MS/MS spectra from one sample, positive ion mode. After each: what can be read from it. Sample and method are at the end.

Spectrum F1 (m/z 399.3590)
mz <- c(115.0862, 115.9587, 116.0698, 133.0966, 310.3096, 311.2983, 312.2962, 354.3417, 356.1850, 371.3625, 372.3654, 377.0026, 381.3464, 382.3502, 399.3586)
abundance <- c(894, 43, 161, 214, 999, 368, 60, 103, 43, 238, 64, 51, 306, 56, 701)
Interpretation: C23H47N2O3+; most likely C23H46N2O3 as [M+H]+. No structure assigned. Observed at 417 s.
Peak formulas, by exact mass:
- m/z 115.0862 C5H11N2O+
- m/z 116.0698 C5H10NO2+
- m/z 133.0966 C5H13N2O2+
- m/z 310.3096 C20H40NO+ loss of C3H7NO2
- m/z 371.3625 C22H47N2O2+ loss of CO
- m/z 381.3464 C23H45N2O2+ loss of H2O
- m/z 399.3586 precursor

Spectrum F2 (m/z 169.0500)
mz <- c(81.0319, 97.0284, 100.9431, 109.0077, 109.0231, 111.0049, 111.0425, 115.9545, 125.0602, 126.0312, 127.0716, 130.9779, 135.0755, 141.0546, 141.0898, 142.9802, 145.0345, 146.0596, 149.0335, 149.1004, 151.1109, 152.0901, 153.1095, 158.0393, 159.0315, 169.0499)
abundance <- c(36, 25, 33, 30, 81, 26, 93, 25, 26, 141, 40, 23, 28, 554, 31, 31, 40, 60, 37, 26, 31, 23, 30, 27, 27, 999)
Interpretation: C8H9O4+; most likely C8H8O4 as [M+H]+. No structure assigned. Observed at 83 s.
Peak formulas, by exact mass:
- m/z 97.0284 C5H5O2+ loss of C3H4O2
- m/z 125.0602 C7H9O2+ loss of CO2
- m/z 126.0312 C6H6O3+•
- m/z 141.0546 C7H9O3+ loss of CO
- m/z 169.0499 precursor
Possible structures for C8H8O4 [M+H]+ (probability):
- 2,6-Dimethoxyquinone, COC1=CC(=O)C=C(OC)C1=O: 0.26
- 3-hydroxy-4-methoxy-6-oxocyclohexa-2,4-diene-1-carbaldehyde, COC1=CC(=O)C(C=O)C=C1O: 0.06
- Citreopyrone C, COc1cc(=O)oc(C=O)c1C: 0.06
- not listed: 0.62

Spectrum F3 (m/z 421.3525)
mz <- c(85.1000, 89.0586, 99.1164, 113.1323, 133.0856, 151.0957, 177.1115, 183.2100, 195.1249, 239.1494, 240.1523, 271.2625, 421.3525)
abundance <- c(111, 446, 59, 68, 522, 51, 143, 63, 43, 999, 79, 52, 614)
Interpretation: C23H49O6+; most likely C23H48O6 as [M+H]+. No structure assigned. Likely class: Organooxygen compounds. Observed at 395 s.
Peak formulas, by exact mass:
- m/z 99.1164 C7H15+
- m/z 113.1323 C8H17+
- m/z 151.0957 C6H15O4+
- m/z 183.2100 C13H27+
- m/z 239.1494 C10H23O6+ loss of C13H26
- m/z 271.2625 C17H35O2+ loss of C6H14O4
- m/z 421.3525 precursor
Possible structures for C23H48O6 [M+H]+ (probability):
- 2-[2-[2-[2-(2-tridecoxyethoxy)ethoxy]ethoxy]ethoxy]ethanol, CCCCCCCCCCCCCOCCOCCOCCOCCOCCO: 0.46
- CC(C)CC(C)CC(C)CC(C)COCCOCCOCCOCCOCCO: 0.04
- CC(C)CC(C)CCCC(C)CCOCCOCCOCCOCCOCCO: 0.03
- not listed: 0.47

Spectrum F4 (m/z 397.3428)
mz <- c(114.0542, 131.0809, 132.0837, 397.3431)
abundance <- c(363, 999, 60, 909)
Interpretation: Ion formula probably C23H45N2O3+. Observed at 439 s.
Peak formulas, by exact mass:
- m/z 114.0542 C5H8NO2+
- m/z 131.0809 C5H11N2O2+
- m/z 397.3431 precursor

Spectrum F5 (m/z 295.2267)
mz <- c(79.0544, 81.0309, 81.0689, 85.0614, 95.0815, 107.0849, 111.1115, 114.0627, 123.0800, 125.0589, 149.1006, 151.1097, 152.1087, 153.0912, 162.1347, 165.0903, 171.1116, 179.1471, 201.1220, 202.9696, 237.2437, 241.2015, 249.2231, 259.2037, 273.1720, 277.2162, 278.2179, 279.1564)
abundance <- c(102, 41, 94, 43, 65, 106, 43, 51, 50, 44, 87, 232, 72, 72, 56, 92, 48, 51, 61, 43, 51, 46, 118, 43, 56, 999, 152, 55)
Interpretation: Ion formula C18H31O3+; adduct and structure open. Observed at 357 s.
Peak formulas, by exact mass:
- m/z 79.0544 C6H7+
- m/z 81.0689 C6H9+
- m/z 107.0849 C8H11+ loss of C10H20O3
- m/z 123.0800 C8H11O+ loss of C10H20O2
- m/z 125.0589 C7H9O2+ loss of C11H22O
- m/z 153.0912 C9H13O2+ loss of C9H18O
- m/z 165.0903 C10H13O2+ loss of C8H18O
- m/z 277.2162 C18H29O2+ loss of H2O

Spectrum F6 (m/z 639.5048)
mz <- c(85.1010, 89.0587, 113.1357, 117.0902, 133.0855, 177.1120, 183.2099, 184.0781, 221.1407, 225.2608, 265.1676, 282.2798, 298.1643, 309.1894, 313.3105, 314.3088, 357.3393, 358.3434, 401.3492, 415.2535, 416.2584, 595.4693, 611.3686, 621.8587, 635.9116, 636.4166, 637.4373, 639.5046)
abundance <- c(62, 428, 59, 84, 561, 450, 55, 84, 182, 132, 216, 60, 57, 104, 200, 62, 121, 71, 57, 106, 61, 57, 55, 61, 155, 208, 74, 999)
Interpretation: C34H71O10+; most likely C34H70O10 as [M+H]+. No structure assigned. Likely class: Organooxygen compounds. Observed at 461 s.
Peak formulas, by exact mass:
- m/z 85.1010 C6H13+
- m/z 117.0902 C6H13O2+
- m/z 183.2099 C13H27+
- m/z 309.1894 C14H29O7+
- m/z 313.3105 C20H41O2+
- m/z 415.2535 C18H39O10+
- m/z 639.5046 precursor
Possible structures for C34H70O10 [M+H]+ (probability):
- CCCCCCCCCCCCCCCCOCCOCCOCCOCCOCCOCCOCCOCCOCCO: 0.45
- not listed: 0.55

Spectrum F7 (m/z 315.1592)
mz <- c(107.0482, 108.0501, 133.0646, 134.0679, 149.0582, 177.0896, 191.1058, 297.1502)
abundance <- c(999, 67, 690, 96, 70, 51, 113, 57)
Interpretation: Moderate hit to Platyphyllonol, O=C(CCc1ccc(O)cc1)CC(O)CCc1ccc(O)cc1; C19H22O4 as [M+H]+. The formula is firmer than the structure. Belongs to Phenylpropanoids and polyketides > Diarylheptanoids. Observed at 183 s.
Peak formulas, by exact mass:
- m/z 107.0482 C7H7O+
- m/z 133.0646 C9H9O+ loss of C10H14O3

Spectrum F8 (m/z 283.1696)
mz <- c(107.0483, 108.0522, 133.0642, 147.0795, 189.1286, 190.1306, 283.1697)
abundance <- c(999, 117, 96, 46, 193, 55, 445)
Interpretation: Ion formula C19H23O2+; adduct and structure open. Observed at 207 s.
Peak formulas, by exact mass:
- m/z 107.0483 C7H7O+ loss of C12H16O
- m/z 133.0642 C9H9O+ loss of C10H14O
- m/z 147.0795 C10H11O+ loss of C9H12O
Possible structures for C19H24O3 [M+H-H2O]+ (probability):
- Centrolobol, Oc1ccc(CCCCC(O)CCc2ccc(O)cc2)cc1: 0.10
- not listed: 0.90

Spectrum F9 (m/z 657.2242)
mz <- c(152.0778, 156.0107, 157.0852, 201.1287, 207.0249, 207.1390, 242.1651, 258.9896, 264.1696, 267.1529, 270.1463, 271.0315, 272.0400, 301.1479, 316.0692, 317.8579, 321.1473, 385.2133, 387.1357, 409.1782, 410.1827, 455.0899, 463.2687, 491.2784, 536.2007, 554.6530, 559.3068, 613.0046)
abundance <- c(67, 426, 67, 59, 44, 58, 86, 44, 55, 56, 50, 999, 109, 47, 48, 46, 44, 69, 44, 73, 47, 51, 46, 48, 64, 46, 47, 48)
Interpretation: Formula only (level 4): C34H35F3N2O6S, [M+H]+. Observed at 132 s.
Peak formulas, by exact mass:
- m/z 157.0852 C8H13O3+
- m/z 201.1287 C11H18FO2+
- m/z 207.1390 C10H20FO3+
- m/z 270.1463 C15H19F3N+
- m/z 272.0400 C8H12F2NO5S+
- m/z 301.1479 C12H26FO5S+
- m/z 455.0899 C25H18F3O3S+

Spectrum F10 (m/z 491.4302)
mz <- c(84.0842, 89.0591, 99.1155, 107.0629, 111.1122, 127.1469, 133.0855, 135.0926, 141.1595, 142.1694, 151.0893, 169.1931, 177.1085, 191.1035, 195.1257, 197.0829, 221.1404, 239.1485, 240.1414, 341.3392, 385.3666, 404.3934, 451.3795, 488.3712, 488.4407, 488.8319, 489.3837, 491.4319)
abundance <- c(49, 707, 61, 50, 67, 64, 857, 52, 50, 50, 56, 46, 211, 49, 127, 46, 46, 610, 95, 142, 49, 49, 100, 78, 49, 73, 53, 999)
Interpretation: C28H59O6+; most likely C28H58O6 as [M+H]+. No structure assigned. Likely class: Organooxygen compounds. Observed at 501 s.
Peak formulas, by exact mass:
- m/z 239.1485 C10H23O6+
- m/z 341.3392 C22H45O2+ loss of C6H14O4
- m/z 385.3666 C24H49O3+ loss of C4H10O3
- m/z 491.4319 precursor
Possible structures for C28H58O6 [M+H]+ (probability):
- 2-[2-[2-[2-(2-octadecoxyethoxy)ethoxy]ethoxy]ethoxy]ethanol, CCCCCCCCCCCCCCCCCCOCCOCCOCCOCCOCCO: 0.46
- not listed: 0.54

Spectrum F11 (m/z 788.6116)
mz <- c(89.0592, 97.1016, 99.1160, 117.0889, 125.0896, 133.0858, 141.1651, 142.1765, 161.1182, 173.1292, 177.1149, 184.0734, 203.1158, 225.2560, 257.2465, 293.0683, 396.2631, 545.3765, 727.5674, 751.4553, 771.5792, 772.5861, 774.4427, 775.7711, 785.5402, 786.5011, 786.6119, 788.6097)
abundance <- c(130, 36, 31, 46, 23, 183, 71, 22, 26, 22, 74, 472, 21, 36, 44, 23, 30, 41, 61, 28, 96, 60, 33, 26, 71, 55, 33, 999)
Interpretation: phosphatidylcholine; PC 36:1; C44H86NO8P; [M+H]+. Observed at 458 s.
Peak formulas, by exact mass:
- m/z 97.1016 C7H13+
- m/z 99.1160 C7H15+
- m/z 184.0734 C5H15NO4P+
- m/z 257.2465 C16H33O2+
- m/z 772.5861 C43H83NO8P+ loss of CH4
- m/z 788.6097 precursor
